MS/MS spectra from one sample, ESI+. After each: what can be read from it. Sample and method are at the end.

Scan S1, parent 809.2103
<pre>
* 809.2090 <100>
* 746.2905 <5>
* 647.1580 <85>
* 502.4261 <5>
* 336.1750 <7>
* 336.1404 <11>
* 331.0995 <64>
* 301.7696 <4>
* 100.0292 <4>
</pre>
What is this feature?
The ion is C34H42NaO21+. Class: Flavonoids. (p = 0.99). Eluted at 2.0 min.
Candidates for C34H42O21 [M+Na]+, with the chance of each: COc1ccc(-c2oc3cc(OC4OC(CO)C(O)C(O)C4O)cc(O)c3c(=O)c2OC2OC(COC3OC(C)C(O)C(O)C3O)C(O)C(O)C2O)cc1O 8%; COc1cc(-c2oc3cc(OC4OC(COC5OC(C)C(O)C(O)C5O)C(O)C(O)C4O)cc(O)c3c(=O)c2OC2OC(CO)C(O)C(O)C2O)ccc1O 4%; none of these 88%

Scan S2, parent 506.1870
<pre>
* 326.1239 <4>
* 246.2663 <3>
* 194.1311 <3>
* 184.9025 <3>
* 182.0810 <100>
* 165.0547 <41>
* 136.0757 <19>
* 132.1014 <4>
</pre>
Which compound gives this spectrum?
C21H32NO13+; most likely C21H31NO13 as [M+H]+. No structure assigned. Class: Carboxylic acids and derivatives. (p = 0.98). Eluted at 2.3 min.

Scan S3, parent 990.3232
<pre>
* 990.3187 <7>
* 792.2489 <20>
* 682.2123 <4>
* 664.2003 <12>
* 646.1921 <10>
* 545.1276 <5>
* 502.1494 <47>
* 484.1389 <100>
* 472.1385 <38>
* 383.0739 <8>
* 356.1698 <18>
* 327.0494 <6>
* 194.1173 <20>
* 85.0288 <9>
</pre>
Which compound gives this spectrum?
Unknown. Eluted at 3.6 min.

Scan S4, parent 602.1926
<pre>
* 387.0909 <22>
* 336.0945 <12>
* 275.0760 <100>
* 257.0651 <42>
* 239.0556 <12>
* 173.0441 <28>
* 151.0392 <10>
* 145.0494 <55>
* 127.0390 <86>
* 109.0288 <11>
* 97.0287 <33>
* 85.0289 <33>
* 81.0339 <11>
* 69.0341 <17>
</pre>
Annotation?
C22H36NO18+; most likely C22H32O18 as [M+NH4]+. No structure assigned. (p = 0.91). Eluted at 2.4 min.

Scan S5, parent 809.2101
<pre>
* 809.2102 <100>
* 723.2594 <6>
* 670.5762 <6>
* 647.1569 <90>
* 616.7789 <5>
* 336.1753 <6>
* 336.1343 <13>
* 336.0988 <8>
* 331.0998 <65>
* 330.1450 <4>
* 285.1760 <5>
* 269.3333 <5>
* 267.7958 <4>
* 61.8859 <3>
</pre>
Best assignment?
The ion is C34H42NaO21+. Class: Flavonoids. (p = 0.99). Eluted at 2.1 min.
Candidates for C34H42O21 [M+Na]+, with the chance of each: COc1ccc(-c2oc3cc(OC4OC(CO)C(O)C(O)C4O)cc(O)c3c(=O)c2OC2OC(COC3OC(C)C(O)C(O)C3O)C(O)C(O)C2O)cc1O 8%; COc1cc(-c2oc3cc(OC4OC(COC5OC(C)C(O)C(O)C5O)C(O)C(O)C4O)cc(O)c3c(=O)c2OC2OC(CO)C(O)C(O)C2O)ccc1O 4%; none of these 88%

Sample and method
Sample origin: Strophostyles helvola
Mass spectrometer: Orbitrap Fusion
Setting: botanical garden, adult live plants
Project: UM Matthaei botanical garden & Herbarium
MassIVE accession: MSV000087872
